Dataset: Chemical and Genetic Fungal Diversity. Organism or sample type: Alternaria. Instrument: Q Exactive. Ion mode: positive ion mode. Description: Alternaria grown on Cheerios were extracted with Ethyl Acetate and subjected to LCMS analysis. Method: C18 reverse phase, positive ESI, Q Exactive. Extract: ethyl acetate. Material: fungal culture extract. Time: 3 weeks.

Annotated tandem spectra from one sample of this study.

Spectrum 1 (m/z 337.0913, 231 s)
337.0937:100[precursor] 151.0387:99[C8H7O3+] 259.0596:28[C14H11O5+] 231.0648:28[C13H11O4+] 277.0716:22 291.0858:20[C15H15O6+] 241.0488:19[C14H9O4+] 169.0490:13[C8H9O4+] 217.0854:13[C13H13O3+] 287.0548:13[C15H11O6+] 275.0544:11[C14H11O6+] 215.0698:10[C13H11O3+] 155.0336:10[C7H7O4+] 203.0699:8[C12H11O3+] 235.0598:8[C12H11O5+] 245.0802:8[C14H13O4+] 319.0821:8[C16H15O7+] 240.9664:8 257.0801:7[C15H13O4+] 193.0495:7[C10H9O4+] 113.0595:7[C6H9O2+] 109.1010:7[C8H13+] 219.0641:7[C12H11O4+] 301.0699:7[C16H13O6+] 273.0751:7[C15H13O5+] 213.0536:6[C13H9O3+] 277.1078:6 85.0646:6[C5H9O+] 245.0443:6[C13H9O5+] 269.0443:5[C15H9O5+] 295.1165:5 189.0543:5[C11H9O3+] 243.0639:4[C14H11O4+] 152.0420:4 81.0697:4[C6H9+] 319.2245:4
Result: Composition C16H17O8+; not identified further. Confidence 1.00.

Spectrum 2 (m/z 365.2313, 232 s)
329.2103:100[C21H29O3+] 347.2208:87[C21H31O4+] 189.1635:57[C14H21+] 221.1167:41[C13H17O3+] 123.0438:40[C7H7O2+] 141.0544:37[C7H9O3+] 311.1997:29[C21H27O2+] 109.1010:29[C8H13+] 119.0853:27[C9H11+] 95.0489:26[C6H7O+] 121.1009:23[C9H13+] 147.1165:22[C11H15+] 187.1479:18[C14H19+] 133.1009:16[C10H13+] 203.1064:15[C13H15O2+] 163.0724:14 145.1009:14[C11H13+] 95.0854:14[C7H11+] 81.0698:13[C6H9+] 293.1893:13[C21H25O+] 208.1019:13 330.2137:13 105.0696:12[C8H9+] 127.1115:12[C8H15O+] 177.0881:11 107.0854:11[C8H11+] 348.2242:11 207.0989:11 243.1376:10 164.0768:10 185.0960:9[C13H13O+] 249.1475:9[C15H21O3+] 207.1740:9[C14H23O+] 135.1167:8[C10H15+] 225.1268:8 283.2048:8[C20H27O+]
Result: Composition C21H33O5+; not identified further. Confidence 1.00.

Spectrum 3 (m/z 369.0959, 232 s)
351.0853:100[C20H15O6+] 323.0904:52[C19H15O5+] 319.0592:45[C19H11O5+] 287.0332:23 291.0642:15[C18H11O4+] 352.0886:14 279.0644:9[C17H11O4+] 308.0670:9 324.0937:7 288.0389:6 290.0567:6 320.0625:6 259.0382:5 101.0959:5 304.0359:5 262.0617:4 276.0411:4 263.0690:3 59.0493:3 292.0695:3
Result: C20H17O7+; most likely C20H16O7 as [M+H]+. No structure assigned. Confidence 0.99.

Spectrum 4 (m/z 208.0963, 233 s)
108.0441:100[C6H6NO+] 177.0879:63 101.0595:61[C5H9O2+] 180.1015:59[C10H14NO2+] 84.9595:55 208.0961:50[precursor] 120.0805:44[C8H10N+] 122.0598:33[C7H8NO+] 143.9965:33 55.0544:31[C4H7+] 162.0909:22[C10H12NO+] 150.0909:22[C9H12NO+] 148.0752:18[C9H10NO+] 80.0493:17[C5H6N+] 83.0489:17[C5H7O+] 181.0855:16[C10H13O3+] 191.0698:14[C11H11O3+] 102.9700:13 125.9859:11 178.0915:10 167.0125:7 163.0749:7[C10H11O2+] 120.9805:7 134.0960:7[C9H12N+] 59.0493:6[C3H7O+] 151.0393:5[C8H7O3+] 94.0649:5[C6H8N+] 69.0447:5 135.0438:4[C8H7O2+] 162.0070:4 185.9872:4 149.0957:4 195.0285:4 181.1042:4 121.0646:4 93.0697:3
Result: Composition C11H14NO3+; not identified further. Confidence 0.99.
Structure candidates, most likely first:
  0.06 5-[2-formyl-5-(hydroxymethyl)pyrrol-1-yl]pentanoic acid, O=Cc1ccc(CO)n1CCCCC(=O)O as [M+H-H2O]+ (in silico)
  0.06 CC(C)C1C(=O)OCc2ccc(C=O)n21 as [M+H]+
  0.03 CC(CC(=O)O)Cn1c(C=O)ccc1CO as [M+H-H2O]+ (in silico)
  0.85 something else

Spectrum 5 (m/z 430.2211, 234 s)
430.2213:100[precursor] 374.1587:28[C20H24NO6+] 356.1481:23[C20H22NO5+] 412.2108:14[C24H30NO5+] 312.1586:11[C19H22NO3+] 214.1068:6[C10H16NO4+] 386.1943:5[C22H28NO5+] 412.2829:4 375.1619:4 330.1691:4[C19H24NO4+] 357.1531:3 413.2143:3 247.0959:2[C14H15O4+] 100.0755:2[C5H10NO+] 216.1224:2[C10H18NO4+] 286.1793:2[C18H24NO2+] 170.1171:2[C9H16NO2+] 182.1171:2[C10H16NO2+] 313.1618:2 288.1591:2[C17H22NO3+] 388.2113:1[C22H30NO5+] 143.0934:1 123.1165:1 387.1981:1 368.2212:1 332.1485:1 340.2254:1 159.0643:1 389.1924:1 394.2741:1 83.0489:1 81.0698:1
Result: Best ion formula, uncertain: C24H32NO6+. Confidence 0.88.

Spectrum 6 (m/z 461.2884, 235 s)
283.1687:100[C19H23O2+] 461.2906:92[precursor] 442.2206:77 358.1638:72 443.2784:62[C27H39O5+] 85.0646:51[C5H9O+] 425.2675:45[C27H37O4+] 113.0595:45[C6H9O2+] 301.1801:42[C19H25O3+] 443.2237:41 418.2220:35 265.1583:35 359.1675:32 407.2570:32[C27H35O3+] 313.2154:29[C21H29O2+] 330.1691:27 288.1579:22 295.2047:19[C21H27O+] 123.0802:17[C8H11O+] 343.1404:17 121.0646:17[C8H9O+] 385.2362:16[C24H33O4+] 372.2152:15 284.1717:14 346.1638:14 95.0489:14[C6H7O+] 67.0542:13[C5H7+] 389.2467:13[C27H33O2+] 367.2253:12[C24H31O3+] 161.0957:12[C11H13O+] 97.0647:11[C6H9O+] 300.1592:9 444.2840:9 287.1508:9 169.1005:9[C13H13+] 403.2469:9[C24H35O5+]
Result: Composition C27H41O6+; not identified further. Likely class: Steroids and steroid derivatives. Confidence 0.95.

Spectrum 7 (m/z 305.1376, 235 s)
113.0594:100[C6H9O2+] 269.1167:38[C17H17O3+] 191.0699:35[C11H11O3+] 287.1273:35[C17H19O4+] 193.0492:34[C10H9O4+] 207.0647:33[C11H11O4+] 165.0541:25[C9H9O3+] 175.0750:25[C11H11O2+] 237.0752:21[C12H13O5+] 241.1217:17[C16H17O2+] 189.0542:17[C11H9O3+] 181.0491:17[C9H9O4+] 229.0853:16[C14H13O3+] 243.1011:16[C15H15O3+] 81.0697:14[C6H9+] 205.0492:13[C11H9O4+] 163.0749:12[C10H11O2+] 137.0595:11[C8H9O2+] 177.0542:11[C10H9O3+] 97.0646:11[C6H9O+] 245.0803:10[C14H13O4+] 227.0698:10[C14H11O3+] 305.1378:10[precursor] 219.0646:9[C12H11O4+] 179.0336:9[C9H7O4+] 203.0698:9[C12H11O3+] 93.0697:9[C7H9+] 114.0628:8 251.1062:7[C17H15O2+] 69.0698:7[C5H9+] 215.1062:7[C14H15O2+] 217.0854:6[C13H13O3+] 243.1378:6[C16H19O2+] 201.0906:6[C13H13O2+] 95.0853:6[C7H11+] 287.0916:6
Result: Composition C17H21O5+; not identified further. Confidence 1.00.

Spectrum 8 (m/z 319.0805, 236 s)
195.0285:100[C9H7O5+] 123.0438:14[C7H7O2+] 169.0491:12[C8H9O4+] 209.0440:8[C10H9O5+] 287.0546:8[C15H11O6+] 163.0386:7[C9H7O3+] 301.0700:7[C16H13O6+] 272.0797:6 196.0319:6 319.0789:5[precursor] 163.0725:4 219.0284:4[C11H7O5+] 109.1010:3 287.0906:3 301.1056:3 259.0596:3 151.0387:3
Result: C16H15O7+; most likely C16H14O7 as [M+H]+. No structure assigned. Confidence 0.99.
Structure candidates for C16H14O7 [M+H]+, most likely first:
  0.27 COC(=O)c1cc(O)cc(O)c1C(=O)c1c(O)cc(C)cc1O
  0.08 Acremonidin E, COC(=O)c1c(O)ccc(O)c1C(=O)c1c(O)cc(C)cc1O
  0.06 Demethylsulochrin, COc1cc(O)cc(C(=O)O)c1C(=O)c1c(O)cc(C)cc1O
  0.59 something else
